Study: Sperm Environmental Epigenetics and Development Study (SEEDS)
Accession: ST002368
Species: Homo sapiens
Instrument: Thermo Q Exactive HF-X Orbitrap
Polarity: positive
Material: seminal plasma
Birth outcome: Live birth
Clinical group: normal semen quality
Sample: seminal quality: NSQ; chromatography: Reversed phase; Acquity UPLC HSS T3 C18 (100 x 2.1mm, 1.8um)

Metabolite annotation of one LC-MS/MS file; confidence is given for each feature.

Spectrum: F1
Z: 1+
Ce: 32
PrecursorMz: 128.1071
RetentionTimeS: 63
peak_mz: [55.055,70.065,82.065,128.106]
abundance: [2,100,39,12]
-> Composition C7H14NO+; not identified further.
Fragment ions: 128.106: C7H14NO+ (precursor); 82.065: C5H8N+ (loss of C2H6O); 70.065: C4H8N+ (loss of C3H6O)

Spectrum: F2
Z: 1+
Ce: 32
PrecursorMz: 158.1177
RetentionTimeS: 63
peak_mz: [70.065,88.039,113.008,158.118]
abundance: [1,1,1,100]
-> Composition C8H16NO2+; not identified further.
Fragment ions: 158.118: C8H16NO2+ (precursor); 88.039: C3H6NO2+ (loss of C5H10); 70.065: C4H8N+ (loss of C4H8O2)

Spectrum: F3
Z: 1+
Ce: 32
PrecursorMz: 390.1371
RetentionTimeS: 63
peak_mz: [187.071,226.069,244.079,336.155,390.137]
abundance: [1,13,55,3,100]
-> Ion C14H25NNaO10+, likely [M+Na]+ of C14H25NO10; structure open. Class: Organooxygen compounds.
Fragment ions: 390.137: C14H25NNaO10+ (precursor); 244.079: C8H15NNaO6+ (loss of C6H10O4); 226.069: C8H13NNaO5+ (loss of C6H12O5)
Ranked candidates for C14H25NO10 [M+Na]+: CC(=O)NC1C(O)OC(CO)C(O)C1OC1OC(C)C(O)C(O)C1O 0.24; CC(=O)NC1C(OC2OC(C)C(O)C(O)C2O)OC(CO)C(O)C1O 0.11; alpha-Fucp-(1->4)-GlcpNAc, CC(=O)NC1C(O)OC(CO)C(OC2OC(C)C(O)C(O)C2O)C1O 0.03; other 0.62

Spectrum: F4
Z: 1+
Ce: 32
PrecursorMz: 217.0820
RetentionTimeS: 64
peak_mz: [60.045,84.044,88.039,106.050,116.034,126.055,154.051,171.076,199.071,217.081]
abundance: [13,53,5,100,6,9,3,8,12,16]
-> Composition C8H13N2O5+; not identified further. Class: Carboxylic acids and derivatives.
Fragment ions: 217.081: C8H13N2O5+ (precursor); 199.071: C8H11N2O4+ (loss of H2O); 171.076: C7H11N2O3+ (loss of CH2O2); 126.055: C6H8NO2+ (loss of C2H5NO3); 116.034: C4H6NO3+ (loss of C4H7NO2); 106.050: C3H8NO3+ (loss of C5H5NO2); 88.039: C3H6NO2+ (loss of C5H7NO3); 84.044: C4H6NO+ (loss of C4H7NO4); 60.045: C2H6NO+ (loss of C6H7NO4)

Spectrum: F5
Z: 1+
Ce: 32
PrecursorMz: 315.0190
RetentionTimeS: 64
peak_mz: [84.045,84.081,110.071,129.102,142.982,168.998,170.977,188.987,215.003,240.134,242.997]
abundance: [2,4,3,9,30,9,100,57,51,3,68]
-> Unknown.

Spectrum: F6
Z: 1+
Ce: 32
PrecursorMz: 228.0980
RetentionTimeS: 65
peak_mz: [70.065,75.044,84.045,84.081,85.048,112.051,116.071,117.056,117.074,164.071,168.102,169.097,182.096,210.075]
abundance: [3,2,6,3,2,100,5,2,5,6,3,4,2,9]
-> Composition C9H14N3O4+; not identified further.
Fragment ions: 169.097: C8H13N2O2+ (loss of CHNO2); 116.071: C5H10NO2+ (loss of C4H4N2O2); 112.051: C4H6N3O+ (loss of C5H8O3); 84.045: C4H6NO+ (loss of C5H8N2O3)

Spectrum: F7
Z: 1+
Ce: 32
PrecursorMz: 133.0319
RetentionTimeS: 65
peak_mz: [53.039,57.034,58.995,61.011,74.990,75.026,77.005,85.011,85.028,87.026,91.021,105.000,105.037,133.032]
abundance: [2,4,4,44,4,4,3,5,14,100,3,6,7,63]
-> Composition C5H9O2S+; not identified further. Class: Lactones.
Fragment ions: 133.032: C5H9O2S+ (precursor); 105.037: C4H9OS+ (loss of CO); 105.000: C3H5O2S+ (loss of C2H4); 87.026: C4H7S+ (loss of CH2O2); 85.028: C4H5O2+ (loss of CH4S); 85.011: C4H5S+ (loss of CH4O2); 75.026: C3H7S+ (loss of C2H2O2); 61.011: C2H5S+ (loss of C3H4O2); 58.995: C2H3S+ (loss of C3H6O2)

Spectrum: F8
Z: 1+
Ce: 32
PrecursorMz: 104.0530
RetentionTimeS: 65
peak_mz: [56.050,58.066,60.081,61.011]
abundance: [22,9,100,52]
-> Composition C4H10NS+; not identified further. Possibly formed in the source.
Fragment ions: 61.011: C2H5S+ (loss of C2H5N); 60.081: C3H10N+ (loss of CS); 58.066: C3H8N+ (loss of CH2S); 56.050: C3H6N+ (loss of CH4S)

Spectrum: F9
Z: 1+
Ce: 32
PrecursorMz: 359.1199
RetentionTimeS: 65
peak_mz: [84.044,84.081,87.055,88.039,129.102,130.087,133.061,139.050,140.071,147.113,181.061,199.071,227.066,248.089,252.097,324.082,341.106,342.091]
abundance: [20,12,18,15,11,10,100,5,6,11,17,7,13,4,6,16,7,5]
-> Ion C13H19N4O8+, likely [M+H]+ of C13H18N4O8; structure open.
Fragment ions: 324.082: C13H14N3O7+ (loss of H2O + NH3); 252.097: C11H14N3O4+ (loss of C2H5NO4); 227.066: C9H11N2O5+ (loss of C4H8N2O3); 199.071: C8H11N2O4+ (loss of C5H8N2O4); 181.061: C8H9N2O3+ (loss of C5H10N2O5); 147.113: C6H15N2O2+; 140.071: C7H10NO2+; 139.050: C6H7N2O2+; 133.061: C4H9N2O3+; 130.087: C6H12NO2+; 129.102: C6H13N2O+; 88.039: C3H6NO2+; 87.055: C3H7N2O+; 84.081: C5H10N+; 84.044: C4H6NO+
Ranked candidates for C13H18N4O8 [M+H]+: NC(=O)CC(NC(=O)C(CC(=O)O)NC(=O)C1CCC(=O)N1)C(=O)O (in silico) 0.19; other 0.81

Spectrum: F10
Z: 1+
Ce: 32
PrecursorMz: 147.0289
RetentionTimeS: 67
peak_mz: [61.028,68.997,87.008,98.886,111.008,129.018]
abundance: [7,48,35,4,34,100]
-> Composition C5H7O5+; not identified further. Possibly formed in the source.
Fragment ions: 129.018: C5H5O4+ (loss of H2O); 111.008: C5H3O3+ (loss of 2 H2O); 87.008: C3H3O3+ (loss of C2H4O2); 68.997: C3HO2+ (loss of C2H6O3); 61.028: C2H5O2+ (loss of C3H2O3)

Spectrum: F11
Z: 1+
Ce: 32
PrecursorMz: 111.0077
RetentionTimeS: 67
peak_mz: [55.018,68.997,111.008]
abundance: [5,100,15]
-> Composition C5H3O3+; not identified further. Possibly formed in the source.
Fragment ions: 111.008: C5H3O3+ (precursor); 68.997: C3HO2+ (loss of C2H2O); 55.018: C3H3O+ (loss of C2O2)

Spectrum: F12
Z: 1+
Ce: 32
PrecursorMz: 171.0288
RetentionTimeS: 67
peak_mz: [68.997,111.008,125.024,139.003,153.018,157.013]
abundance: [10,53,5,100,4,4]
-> Composition C7H7O5+; not identified further.
Fragment ions: 157.013: C6H5O5+ (loss of CH2); 125.024: C6H5O3+ (loss of CH2O2); 111.008: C5H3O3+ (loss of C2H4O2); 68.997: C3HO2+ (loss of C4H6O3)
